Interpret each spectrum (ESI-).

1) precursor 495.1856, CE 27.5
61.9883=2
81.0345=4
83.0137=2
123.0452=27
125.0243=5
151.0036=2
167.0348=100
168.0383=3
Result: C24H31O11-; most likely C24H32O11 as [M-H]-. No structure assigned. Class: Saccharolipids.
Candidates for C24H32O11 [M-H]-, with the chance of each: CC(=O)c1c(O)cc(OC2OC(COC(=O)C3=CCC(C(C)(C)O)CC3)C(O)C(O)C2O)cc1O (in silico): 16% | not listed: 84%
Peak assignments: 81.0345 C5H5O- | 123.0452 C7H7O2- | 125.0243 C6H5O3- | 167.0348 C8H7O4-

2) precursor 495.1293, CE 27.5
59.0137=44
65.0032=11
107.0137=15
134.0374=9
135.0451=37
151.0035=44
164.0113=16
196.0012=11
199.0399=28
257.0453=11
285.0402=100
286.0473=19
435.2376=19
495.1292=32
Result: C26H23O10-; most likely C26H24O10 as [M-H]-. No structure assigned.
Candidates for C26H24O10 [M-H]-, with the chance of each: COc1cc(C2Oc3cc(C4CC(=O)c5c(O)cc(O)cc5O4)ccc3OC2CO)cc(OC)c1O (in silico): 11% | COc1cc(C2Oc3cc(C4CC(=O)c5c(O)cc(O)cc5O4)cc(OC)c3OC2CO)ccc1O: 8% | COc1cc(C2Oc3cc(C=CC(=O)c4c(O)cc(O)cc4O)cc(OC)c3OC2CO)ccc1O: 6% | not listed: 75%
Peak assignments: 59.0137 C2H3O2- | 65.0032 C4HO- | 135.0451 C8H7O2- | 199.0399 C12H7O3- | 257.0453 C14H9O5- | 285.0402 C15H9O6- | 495.1292 C26H23O10- precursor

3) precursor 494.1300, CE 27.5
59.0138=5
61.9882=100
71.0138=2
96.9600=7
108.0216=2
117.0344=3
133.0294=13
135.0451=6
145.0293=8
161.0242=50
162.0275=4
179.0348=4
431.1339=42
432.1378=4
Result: Precursor ion composition C22H24NO12-; no structure assigned.
Peak assignments: 59.0138 C2H3O2- | 133.0294 C8H5O2- | 135.0451 C8H7O2- | 145.0293 C9H5O2- | 161.0242 C9H5O3-

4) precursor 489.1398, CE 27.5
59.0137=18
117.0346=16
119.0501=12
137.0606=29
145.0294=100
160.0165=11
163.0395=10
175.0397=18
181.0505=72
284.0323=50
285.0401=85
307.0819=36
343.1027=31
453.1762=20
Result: Composition C24H25O11-; not identified further.
Peak assignments: 59.0137 C2H3O2- | 117.0346 C8H5O- | 119.0501 C8H7O- | 137.0606 C8H9O2- | 145.0294 C9H5O2- | 163.0395 C9H7O3- | 175.0397 C10H7O3- | 181.0505 C9H9O4- | 284.0323 C15H8O6-• | 285.0401 C15H9O6- | 307.0819 C15H15O7- (loss of C9H10O4) | 343.1027 C15H19O9- (loss of C9H6O2)

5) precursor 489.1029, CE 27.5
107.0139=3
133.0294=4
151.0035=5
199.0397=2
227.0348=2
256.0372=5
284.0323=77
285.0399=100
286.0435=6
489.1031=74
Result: C23H21O12-; most likely C23H22O12 as [M-H]-. No structure assigned. Class: Flavonoids.
Peak assignments: 284.0323 C15H8O6-• | 285.0399 C15H9O6- | 489.1031 C23H21O12- precursor

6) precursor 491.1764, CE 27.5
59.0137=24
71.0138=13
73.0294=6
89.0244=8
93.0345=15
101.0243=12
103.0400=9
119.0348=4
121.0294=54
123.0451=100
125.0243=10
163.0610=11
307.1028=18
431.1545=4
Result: Composition C21H31O13-; not identified further.
Peak assignments: 59.0137 C2H3O2- | 71.0138 C3H3O2- | 73.0294 C3H5O2- | 89.0244 C3H5O3- | 93.0345 C6H5O- | 101.0243 C4H5O3- | 103.0400 C4H7O3- | 119.0348 C4H7O4- | 121.0294 C7H5O2- | 123.0451 C7H7O2- | 125.0243 C6H5O3- | 163.0610 C6H11O5- | 307.1028 C12H19O9- (loss of C9H12O4)

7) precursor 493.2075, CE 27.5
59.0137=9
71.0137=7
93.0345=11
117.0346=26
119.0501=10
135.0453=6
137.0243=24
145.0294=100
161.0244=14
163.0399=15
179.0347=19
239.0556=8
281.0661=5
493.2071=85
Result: C25H33O10-; most likely C25H34O10 as [M-H]-. No structure assigned.
Peak assignments: 59.0137 C2H3O2- | 71.0137 C3H3O2- | 93.0345 C6H5O- | 117.0346 C8H5O- | 119.0501 C8H7O- | 135.0453 C8H7O2- | 137.0243 C7H5O3- | 145.0294 C9H5O2- | 161.0244 C9H5O3- | 163.0399 C9H7O3- | 179.0347 C9H7O4- | 239.0556 C11H11O6- | 281.0661 C13H13O7- | 493.2071 C25H33O10- precursor

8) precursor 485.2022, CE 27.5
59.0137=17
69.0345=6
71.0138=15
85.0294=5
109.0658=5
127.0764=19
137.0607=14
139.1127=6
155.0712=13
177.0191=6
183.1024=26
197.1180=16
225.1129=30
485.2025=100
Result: Ion formula probably C23H33O11-.
Peak assignments: 59.0137 C2H3O2- | 69.0345 C4H5O- | 71.0138 C3H3O2- | 85.0294 C4H5O2- | 109.0658 C7H9O- | 127.0764 C7H11O2- | 137.0607 C8H9O2- | 139.1127 C9H15O- | 155.0712 C8H11O3- | 177.0191 C9H5O4- | 183.1024 C10H15O3- | 197.1180 C11H17O3- | 225.1129 C12H17O4- | 485.2025 C23H33O11- precursor

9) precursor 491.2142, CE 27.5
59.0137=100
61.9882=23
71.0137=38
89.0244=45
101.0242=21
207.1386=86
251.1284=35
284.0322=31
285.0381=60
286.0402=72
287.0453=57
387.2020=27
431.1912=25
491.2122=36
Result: Composition C22H35O12-; not identified further.
Peak assignments: 59.0137 C2H3O2- | 71.0137 C3H3O2- | 89.0244 C3H5O3- | 101.0242 C4H5O3- | 207.1386 C13H19O2- | 251.1284 C14H19O4- | 387.2020 C19H31O8- (loss of C3H4O4) | 431.1912 C20H31O10- (loss of C2H4O2) | 491.2122 C22H35O12- precursor

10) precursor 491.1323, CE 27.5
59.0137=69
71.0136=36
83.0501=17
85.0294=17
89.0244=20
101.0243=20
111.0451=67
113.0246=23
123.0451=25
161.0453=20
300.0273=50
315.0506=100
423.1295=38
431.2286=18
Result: Composition C21H28ClO11-; not identified further.
Peak assignments: 59.0137 C2H3O2- | 71.0136 C3H3O2- | 83.0501 C5H7O- | 85.0294 C4H5O2- | 89.0244 C3H5O3- | 101.0243 C4H5O3- | 111.0451 C6H7O2- | 113.0246 C5H5O3- | 123.0451 C7H7O2- | 161.0453 C6H9O5- | 315.0506 C10H16ClO9- (loss of C11H12O2) | 423.1295 C20H23O10- (loss of CH5ClO)

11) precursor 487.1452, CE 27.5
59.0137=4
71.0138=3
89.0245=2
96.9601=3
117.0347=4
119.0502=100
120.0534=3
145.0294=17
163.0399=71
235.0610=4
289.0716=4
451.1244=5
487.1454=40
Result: C21H27O13-; most likely C21H28O13 as [M-H]-. No structure assigned. Class: Organooxygen compounds.
Peak assignments: 117.0347 C8H5O- | 119.0502 C8H7O- | 145.0294 C9H5O2- | 163.0399 C9H7O3- | 451.1244 C21H23O11- (loss of 2 H2O) | 487.1454 C21H27O13- precursor

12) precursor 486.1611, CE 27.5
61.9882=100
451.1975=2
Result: Precursor ion composition C21H28NO12-; no structure assigned.

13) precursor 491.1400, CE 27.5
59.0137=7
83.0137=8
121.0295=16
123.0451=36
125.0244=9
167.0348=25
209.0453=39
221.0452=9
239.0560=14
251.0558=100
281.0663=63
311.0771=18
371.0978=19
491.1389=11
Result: Composition C20H27O14-; not identified further. Class: Organooxygen compounds.
Peak assignments: 59.0137 C2H3O2- | 83.0137 C4H3O2- | 121.0295 C7H5O2- | 123.0451 C7H7O2- | 125.0244 C6H5O3- | 167.0348 C8H7O4- | 209.0453 C10H9O5- | 221.0452 C11H9O5- | 239.0560 C11H11O6- | 251.0558 C12H11O6- | 281.0663 C13H13O7- | 311.0771 C14H15O8- (loss of C6H12O6) | 371.0978 C16H19O10- (loss of C4H8O4) | 491.1389 C20H27O14- precursor

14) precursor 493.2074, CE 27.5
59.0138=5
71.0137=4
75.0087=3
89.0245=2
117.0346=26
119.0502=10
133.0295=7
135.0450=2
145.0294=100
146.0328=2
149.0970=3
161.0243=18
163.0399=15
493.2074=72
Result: C25H33O10-; most likely C25H34O10 as [M-H]-. No structure assigned.
Peak assignments: 59.0138 C2H3O2- | 71.0137 C3H3O2- | 117.0346 C8H5O- | 119.0502 C8H7O- | 133.0295 C8H5O2- | 145.0294 C9H5O2- | 161.0243 C9H5O3- | 163.0399 C9H7O3- | 493.2074 C25H33O10- precursor

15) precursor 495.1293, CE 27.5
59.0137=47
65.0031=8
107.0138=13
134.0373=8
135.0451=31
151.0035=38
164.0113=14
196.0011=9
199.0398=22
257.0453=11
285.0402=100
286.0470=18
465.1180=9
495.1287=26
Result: C26H23O10-; most likely C26H24O10 as [M-H]-. No structure assigned.
Candidates for C26H24O10 [M-H]-, with the chance of each: COc1cc(C2Oc3cc(C4CC(=O)c5c(O)cc(O)cc5O4)ccc3OC2CO)cc(OC)c1O (in silico): 11% | COc1cc(C2Oc3cc(C4CC(=O)c5c(O)cc(O)cc5O4)cc(OC)c3OC2CO)ccc1O: 8% | COc1cc(C2Oc3cc(C=CC(=O)c4c(O)cc(O)cc4O)cc(OC)c3OC2CO)ccc1O: 6% | not listed: 75%
Peak assignments: 59.0137 C2H3O2- | 65.0031 C4HO- | 135.0451 C8H7O2- | 199.0398 C12H7O3- | 257.0453 C14H9O5- | 285.0402 C15H9O6- | 465.1180 C25H21O9- (loss of CH2O) | 495.1287 C26H23O10- precursor

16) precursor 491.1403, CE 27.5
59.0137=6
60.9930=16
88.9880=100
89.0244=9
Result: Composition C20H27O14-; not identified further.
Peak assignments: 59.0137 C2H3O2- | 60.9930 CHO3- | 88.9880 C2HO4- | 89.0244 C3H5O3-

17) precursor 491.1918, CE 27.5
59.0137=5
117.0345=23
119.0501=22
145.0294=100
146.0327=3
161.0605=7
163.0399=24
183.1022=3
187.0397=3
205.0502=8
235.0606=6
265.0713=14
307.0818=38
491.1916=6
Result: C25H31O10-; most likely C25H32O10 as [M-H]-. No structure assigned.
Peak assignments: 59.0137 C2H3O2- | 117.0345 C8H5O- | 119.0501 C8H7O- | 145.0294 C9H5O2- | 161.0605 C10H9O2- | 163.0399 C9H7O3- | 205.0502 C11H9O4- | 235.0606 C12H11O5- | 265.0713 C13H13O6- | 307.0818 C15H15O7- (loss of C10H16O3) | 491.1916 C25H31O10- precursor

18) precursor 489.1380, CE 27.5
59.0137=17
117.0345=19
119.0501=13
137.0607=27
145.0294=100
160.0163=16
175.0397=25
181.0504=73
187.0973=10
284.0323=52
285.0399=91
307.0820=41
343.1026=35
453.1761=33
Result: Composition C24H25O11-; not identified further.
Peak assignments: 59.0137 C2H3O2- | 117.0345 C8H5O- | 119.0501 C8H7O- | 137.0607 C8H9O2- | 145.0294 C9H5O2- | 175.0397 C10H7O3- | 181.0504 C9H9O4- | 187.0973 C9H15O4- | 284.0323 C15H8O6-• | 285.0399 C15H9O6- | 307.0820 C15H15O7- (loss of C9H10O4) | 343.1026 C15H19O9- (loss of C9H6O2)

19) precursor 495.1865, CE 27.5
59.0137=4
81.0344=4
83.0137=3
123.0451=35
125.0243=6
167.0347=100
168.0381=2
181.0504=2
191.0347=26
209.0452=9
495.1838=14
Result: C24H31O11-; most likely C24H32O11 as [M-H]-. No structure assigned. Class: Saccharolipids.
Candidates for C24H32O11 [M-H]-, with the chance of each: CC(=O)c1c(O)cc(OC2OC(COC(=O)C3=CCC(C(C)(C)O)CC3)C(O)C(O)C2O)cc1O (in silico): 16% | not listed: 84%
Peak assignments: 59.0137 C2H3O2- | 81.0344 C5H5O- | 123.0451 C7H7O2- | 125.0243 C6H5O3- | 167.0347 C8H7O4- | 191.0347 C10H7O4- | 209.0452 C10H9O5- | 495.1838 C24H31O11- precursor

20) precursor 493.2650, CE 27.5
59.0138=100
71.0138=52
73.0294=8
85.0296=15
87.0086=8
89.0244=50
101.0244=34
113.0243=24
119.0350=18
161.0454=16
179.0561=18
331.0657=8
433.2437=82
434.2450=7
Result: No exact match. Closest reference: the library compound, CC(C)CCC1(O)C(=O)C(C)(C)C(OC2OC(CO)C(O)C(O)C2O)C(C)(C)C1O ([M+HCOO]- 479.2498), shifted by +14.0157 (+CH2). Ion C23H41O11-, neutral C22H40O9. Likely change: one more CH2 (methylated form or homolog). The scaffold is a hypothesis.
Peak assignments: 59.0138 C2H3O2- | 71.0138 C3H3O2- | 73.0294 C3H5O2- | 85.0296 C4H5O2- | 87.0086 C3H3O3- | 89.0244 C3H5O3- | 101.0244 C4H5O3- | 113.0243 C5H5O3- | 119.0350 C4H7O4- | 161.0454 C6H9O5- | 179.0561 C6H11O6- | 433.2437 C21H37O9- (loss of C2H4O2)

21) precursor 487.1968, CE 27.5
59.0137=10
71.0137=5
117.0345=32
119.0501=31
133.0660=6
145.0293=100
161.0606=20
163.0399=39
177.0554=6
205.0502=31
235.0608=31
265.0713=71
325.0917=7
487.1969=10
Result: C26H31O9-; most likely C26H32O9 as [M-H]-. No structure assigned.
Peak assignments: 59.0137 C2H3O2- | 71.0137 C3H3O2- | 117.0345 C8H5O- | 119.0501 C8H7O- | 133.0660 C9H9O- | 145.0293 C9H5O2- | 161.0606 C10H9O2- | 163.0399 C9H7O3- | 177.0554 C10H9O3- | 205.0502 C11H9O4- | 235.0608 C12H11O5- | 265.0713 C13H13O6- | 487.1969 C26H31O9- precursor

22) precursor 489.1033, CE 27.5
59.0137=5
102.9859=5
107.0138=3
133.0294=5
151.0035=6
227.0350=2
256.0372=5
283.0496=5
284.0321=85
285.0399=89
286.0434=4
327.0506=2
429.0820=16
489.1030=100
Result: Composition C23H21O12-; not identified further. Class: Flavonoids.
Peak assignments: 59.0137 C2H3O2- | 133.0294 C8H5O2- | 284.0321 C15H8O6-• | 285.0399 C15H9O6- | 429.0820 C21H17O10- (loss of C2H4O2) | 489.1030 C23H21O12- precursor

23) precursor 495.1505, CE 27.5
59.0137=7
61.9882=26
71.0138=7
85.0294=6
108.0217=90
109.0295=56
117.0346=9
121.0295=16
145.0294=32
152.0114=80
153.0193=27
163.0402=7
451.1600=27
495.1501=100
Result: Composition C23H27O12-; not identified further.
Peak assignments: 59.0137 C2H3O2- | 71.0138 C3H3O2- | 85.0294 C4H5O2- | 108.0217 C6H4O2-• | 109.0295 C6H5O2- | 117.0346 C8H5O- | 121.0295 C7H5O2- | 145.0294 C9H5O2- | 152.0114 C7H4O4-• | 153.0193 C7H5O4- | 163.0402 C9H7O3- | 451.1600 C22H27O10- (loss of CO2) | 495.1501 C23H27O12- precursor

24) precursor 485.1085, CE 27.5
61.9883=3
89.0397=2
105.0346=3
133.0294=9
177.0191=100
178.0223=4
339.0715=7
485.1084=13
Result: C24H21O11-; most likely C24H22O11 as [M-H]-. No structure assigned. Class: Coumarins and derivatives.
Peak assignments: 133.0294 C8H5O2- | 177.0191 C9H5O4- | 339.0715 C15H15O9- (loss of C9H6O2) | 485.1084 C24H21O11- precursor

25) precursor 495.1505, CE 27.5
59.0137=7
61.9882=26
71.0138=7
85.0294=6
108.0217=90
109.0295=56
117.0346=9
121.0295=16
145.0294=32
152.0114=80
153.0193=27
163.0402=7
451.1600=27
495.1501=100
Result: Composition C23H27O12-; not identified further.
Peak assignments: 59.0137 C2H3O2- | 71.0138 C3H3O2- | 85.0294 C4H5O2- | 108.0217 C6H4O2-• | 109.0295 C6H5O2- | 117.0346 C8H5O- | 121.0295 C7H5O2- | 145.0294 C9H5O2- | 152.0114 C7H4O4-• | 153.0193 C7H5O4- | 163.0402 C9H7O3- | 451.1600 C22H27O10- (loss of CO2) | 495.1501 C23H27O12- precursor

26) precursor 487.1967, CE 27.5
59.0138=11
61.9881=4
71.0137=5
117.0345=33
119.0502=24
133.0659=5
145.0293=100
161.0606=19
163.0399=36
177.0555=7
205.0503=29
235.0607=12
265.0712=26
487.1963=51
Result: C26H31O9-; most likely C26H32O9 as [M-H]-. No structure assigned.
Peak assignments: 59.0138 C2H3O2- | 71.0137 C3H3O2- | 117.0345 C8H5O- | 119.0502 C8H7O- | 133.0659 C9H9O- | 145.0293 C9H5O2- | 161.0606 C10H9O2- | 163.0399 C9H7O3- | 177.0555 C10H9O3- | 205.0503 C11H9O4- | 235.0607 C12H11O5- | 265.0712 C13H13O6- | 487.1963 C26H31O9- precursor

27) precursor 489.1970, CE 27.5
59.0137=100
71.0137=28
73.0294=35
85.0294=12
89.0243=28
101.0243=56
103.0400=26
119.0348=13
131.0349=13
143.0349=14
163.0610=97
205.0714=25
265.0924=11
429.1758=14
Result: Composition C22H33O12-; not identified further. Class: Organooxygen compounds.
Peak assignments: 59.0137 C2H3O2- | 71.0137 C3H3O2- | 73.0294 C3H5O2- | 85.0294 C4H5O2- | 89.0243 C3H5O3- | 101.0243 C4H5O3- | 103.0400 C4H7O3- | 119.0348 C4H7O4- | 131.0349 C5H7O4- | 143.0349 C6H7O4- | 163.0610 C6H11O5- | 205.0714 C8H13O6- | 265.0924 C10H17O8- | 429.1758 C20H29O10- (loss of C2H4O2)

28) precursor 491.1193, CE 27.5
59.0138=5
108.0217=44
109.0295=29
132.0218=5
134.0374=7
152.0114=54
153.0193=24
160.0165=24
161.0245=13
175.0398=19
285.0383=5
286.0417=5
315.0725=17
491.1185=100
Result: Composition C23H23O12-; not identified further. Class: Organooxygen compounds.
Peak assignments: 59.0138 C2H3O2- | 108.0217 C6H4O2-• | 109.0295 C6H5O2- | 134.0374 C8H6O2-• | 152.0114 C7H4O4-• | 153.0193 C7H5O4- | 161.0245 C9H5O3- | 175.0398 C10H7O3- | 315.0725 C13H15O9- (loss of C10H8O3) | 491.1185 C23H23O12- precursor

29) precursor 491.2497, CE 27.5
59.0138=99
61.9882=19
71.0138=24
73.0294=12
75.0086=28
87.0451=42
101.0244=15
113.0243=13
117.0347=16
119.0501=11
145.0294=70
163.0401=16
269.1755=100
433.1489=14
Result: Ion formula probably C23H39O11-.
Peak assignments: 59.0138 C2H3O2- | 71.0138 C3H3O2- | 73.0294 C3H5O2- | 75.0086 C2H3O3- | 87.0451 C4H7O2- | 101.0244 C4H5O3- | 113.0243 C5H5O3- | 117.0347 C8H5O- | 119.0501 C8H7O- | 145.0294 C9H5O2- | 163.0401 C9H7O3- | 269.1755 C15H25O4-

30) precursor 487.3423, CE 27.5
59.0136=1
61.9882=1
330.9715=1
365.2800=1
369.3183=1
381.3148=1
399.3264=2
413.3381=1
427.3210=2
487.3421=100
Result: Composition C30H47O5-; not identified further.
Peak assignments: 59.0136 C2H3O2- | 369.3183 C26H41O- (loss of C4H6O4) | 399.3264 C27H43O2- (loss of C3H4O3) | 427.3210 C28H43O3- (loss of C2H4O2) | 487.3421 C30H47O5- precursor

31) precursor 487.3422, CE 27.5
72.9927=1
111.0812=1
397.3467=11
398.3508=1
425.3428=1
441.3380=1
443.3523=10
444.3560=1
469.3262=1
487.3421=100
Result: Composition C30H47O5-; not identified further.
Peak assignments: 72.9927 C2HO3- | 111.0812 C7H11O- | 397.3467 C28H45O- (loss of C2H2O4) | 425.3428 C29H45O2- (loss of CH2O3) | 441.3380 C29H45O3- (loss of CH2O2) | 443.3523 C29H47O3- (loss of CO2) | 487.3421 C30H47O5- precursor

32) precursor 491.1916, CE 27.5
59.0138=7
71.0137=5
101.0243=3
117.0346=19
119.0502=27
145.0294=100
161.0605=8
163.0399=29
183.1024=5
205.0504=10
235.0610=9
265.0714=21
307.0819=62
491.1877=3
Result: C25H31O10-; most likely C25H32O10 as [M-H]-. No structure assigned.
Peak assignments: 59.0138 C2H3O2- | 71.0137 C3H3O2- | 117.0346 C8H5O- | 119.0502 C8H7O- | 145.0294 C9H5O2- | 161.0605 C10H9O2- | 163.0399 C9H7O3- | 183.1024 C10H15O3- | 205.0504 C11H9O4- | 235.0610 C12H11O5- | 265.0714 C13H13O6- | 307.0819 C15H15O7- (loss of C10H16O3) | 491.1877 C25H31O10- precursor

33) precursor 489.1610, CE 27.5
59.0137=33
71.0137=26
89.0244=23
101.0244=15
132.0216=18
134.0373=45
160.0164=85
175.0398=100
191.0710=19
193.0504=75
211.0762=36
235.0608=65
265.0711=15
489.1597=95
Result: Composition C21H29O13-; not identified further.
Peak assignments: 59.0137 C2H3O2- | 71.0137 C3H3O2- | 89.0244 C3H5O3- | 101.0244 C4H5O3- | 134.0373 C8H6O2-• | 175.0398 C10H7O3- | 191.0710 C11H11O3- | 193.0504 C10H9O4- | 211.0762 C14H11O2- | 235.0608 C12H11O5- | 265.0711 C13H13O6- | 489.1597 C21H29O13- precursor

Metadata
Species named by the depositors: Salix chienii
Mass spectrometer: Q Exactive
Project: Reference metabolome of Salix chienii, several tissues, redundant spectra removed
